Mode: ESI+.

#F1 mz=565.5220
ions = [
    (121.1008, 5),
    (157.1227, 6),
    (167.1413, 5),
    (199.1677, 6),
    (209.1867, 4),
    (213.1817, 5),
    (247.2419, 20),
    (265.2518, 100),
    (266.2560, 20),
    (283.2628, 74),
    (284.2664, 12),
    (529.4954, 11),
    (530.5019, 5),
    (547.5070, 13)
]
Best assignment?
Fragments: 547.5070 C36H67O3+, 283.2628 C18H35O2+, 265.2518 C18H33O+, 247.2419 C18H31+. Ion formula C36H69O4+; adduct and structure open. Likely class: Fatty Acyls. (p = 1.00). RT = 7.8 min

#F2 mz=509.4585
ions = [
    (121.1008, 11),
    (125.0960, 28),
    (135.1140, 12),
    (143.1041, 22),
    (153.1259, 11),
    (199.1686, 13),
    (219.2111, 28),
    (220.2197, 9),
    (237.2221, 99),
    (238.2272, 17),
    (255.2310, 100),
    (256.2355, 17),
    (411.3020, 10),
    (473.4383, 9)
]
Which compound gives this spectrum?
Fragment formulas: 255.2310 C16H31O2+, 237.2221 C16H29O+, 219.2111 C16H27+, 125.0960 C8H13O+. Ion formula C32H61O4+; adduct and structure open. (p = 0.98). RT = 7.1 min

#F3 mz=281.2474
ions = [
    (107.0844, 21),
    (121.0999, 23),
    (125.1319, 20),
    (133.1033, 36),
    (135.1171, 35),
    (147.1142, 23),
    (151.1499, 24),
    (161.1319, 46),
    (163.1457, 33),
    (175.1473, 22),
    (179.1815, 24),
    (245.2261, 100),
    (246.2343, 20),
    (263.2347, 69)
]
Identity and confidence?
Assigned ions: 263.2347 C18H31O+, 245.2261 C18H29+, 163.1457 C12H19+, 135.1171 C10H15+. Ion formula C18H33O2+; adduct and structure open. (p = 1.00). RT = 7.4 min

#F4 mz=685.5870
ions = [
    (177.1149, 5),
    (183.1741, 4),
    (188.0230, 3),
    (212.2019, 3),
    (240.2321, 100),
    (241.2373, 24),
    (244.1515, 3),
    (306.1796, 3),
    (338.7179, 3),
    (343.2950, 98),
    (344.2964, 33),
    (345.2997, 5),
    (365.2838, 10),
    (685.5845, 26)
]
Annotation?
Ion formula C38H77N4O6+; adduct and structure open. Likely class: Carboxylic acids and derivatives. (p = 0.96). RT = 4.6 min

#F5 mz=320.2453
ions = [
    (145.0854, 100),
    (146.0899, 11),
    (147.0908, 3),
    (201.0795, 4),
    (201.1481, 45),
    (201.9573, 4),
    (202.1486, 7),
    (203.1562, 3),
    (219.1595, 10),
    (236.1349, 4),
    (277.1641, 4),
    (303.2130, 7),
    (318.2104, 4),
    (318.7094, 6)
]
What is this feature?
Peaks explained: 303.2130 C16H31O5+, 219.1595 C11H23O4+, 201.1481 C11H21O3+, 145.0854 C7H13O3+. Likely formula C16H30O5 ([M+NH4]+, ion C16H34NO5+). (p = 0.93). RT = 6.7 min

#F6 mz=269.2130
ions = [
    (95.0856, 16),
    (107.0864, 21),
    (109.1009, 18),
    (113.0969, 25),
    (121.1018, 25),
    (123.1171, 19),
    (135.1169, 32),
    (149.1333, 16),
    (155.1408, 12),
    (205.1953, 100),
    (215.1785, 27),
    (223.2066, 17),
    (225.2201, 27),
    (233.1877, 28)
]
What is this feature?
Fragment formulas: 205.1953 C15H25+, 135.1169 C10H15+. Ion formula C16H29O3+; adduct and structure open. (p = 0.98). RT = 6.0 min

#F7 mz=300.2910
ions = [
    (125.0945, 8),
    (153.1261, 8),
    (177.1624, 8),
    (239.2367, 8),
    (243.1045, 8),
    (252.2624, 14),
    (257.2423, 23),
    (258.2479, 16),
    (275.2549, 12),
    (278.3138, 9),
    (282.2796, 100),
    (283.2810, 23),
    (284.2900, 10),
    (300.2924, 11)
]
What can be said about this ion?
Assigned ions: 282.2796 C18H36NO+, 239.2367 C16H31O+, 153.1261 C10H17O+. Ion formula C18H38NO2+; adduct and structure open. (p = 0.99). RT = 5.3 min

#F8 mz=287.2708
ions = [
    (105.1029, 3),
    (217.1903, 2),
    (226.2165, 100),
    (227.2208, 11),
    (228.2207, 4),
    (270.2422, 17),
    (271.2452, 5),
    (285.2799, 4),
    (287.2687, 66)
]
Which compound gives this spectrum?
Main product ions: 270.2422 C16H32NO2+, 226.2165 C14H28NO+. Likely formula C16H34N2O2 ([M+H]+, ion C16H35N2O2+). (p = 0.95). RT = 4.4 min.
Structure candidates for C16H34N2O2 [M+H]+, most likely first: N-[2-(2-hydroxyethylamino)ethyl]dodecanamide, CCCCCCCCCCCC(=O)NCCNCCO 47%; N-(2-aminoethyl)-N-(2-hydroxyethyl)dodecanamide, CCCCCCCCCCCC(=O)N(CCN)CCO 5%; other 48%

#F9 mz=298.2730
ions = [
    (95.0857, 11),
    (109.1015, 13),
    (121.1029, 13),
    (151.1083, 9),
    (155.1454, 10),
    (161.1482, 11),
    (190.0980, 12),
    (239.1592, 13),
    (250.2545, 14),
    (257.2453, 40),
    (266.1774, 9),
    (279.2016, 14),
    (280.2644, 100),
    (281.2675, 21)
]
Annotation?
Peaks explained: 280.2644 C18H34NO+, 257.2453 C16H33O2+, 250.2545 C17H32N+, 109.1015 C8H13+, 95.0857 C7H11+. Ion formula C18H36NO2+; adduct and structure open. (p = 0.97). RT = 5.0 min

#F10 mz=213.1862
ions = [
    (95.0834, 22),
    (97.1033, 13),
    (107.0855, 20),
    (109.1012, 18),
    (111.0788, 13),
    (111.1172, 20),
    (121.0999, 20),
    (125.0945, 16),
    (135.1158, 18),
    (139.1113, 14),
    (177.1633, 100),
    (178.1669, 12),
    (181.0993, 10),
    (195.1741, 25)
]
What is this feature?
Ion formula C13H25O2+; adduct and structure open. Likely class: Lactones. (p = 0.99). RT = 6.1 min

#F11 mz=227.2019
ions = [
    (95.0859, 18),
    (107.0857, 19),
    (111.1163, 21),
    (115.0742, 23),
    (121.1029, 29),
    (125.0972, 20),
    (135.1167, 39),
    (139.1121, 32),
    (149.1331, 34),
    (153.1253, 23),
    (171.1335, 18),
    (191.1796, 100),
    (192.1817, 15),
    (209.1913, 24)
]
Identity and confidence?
Assigned ions: 191.1796 C14H23+, 149.1331 C11H17+, 139.1121 C9H15O+. Ion formula C14H27O2+; adduct and structure open. (p = 0.99). RT = 6.4 min.
Structure candidates for C14H26O2 [M+H]+, most likely first: delta-Tetradecalactone, CCCCCCCCCC1CCCC(=O)O1 32%; 5-(5-methylnonyl)oxolan-2-one, CCCCC(C)CCCCC1CCC(=O)O1 5%; gamma-Tetradecalactone, CCCCCCCCCCC1CCC(=O)O1 5%; other 58%

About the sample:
Organism or sample type: Homo sapiens
Mass spectrometer: maXis
Study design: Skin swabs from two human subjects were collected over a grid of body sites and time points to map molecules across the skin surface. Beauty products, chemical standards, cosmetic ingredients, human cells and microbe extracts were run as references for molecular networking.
Material: skin swab
Study: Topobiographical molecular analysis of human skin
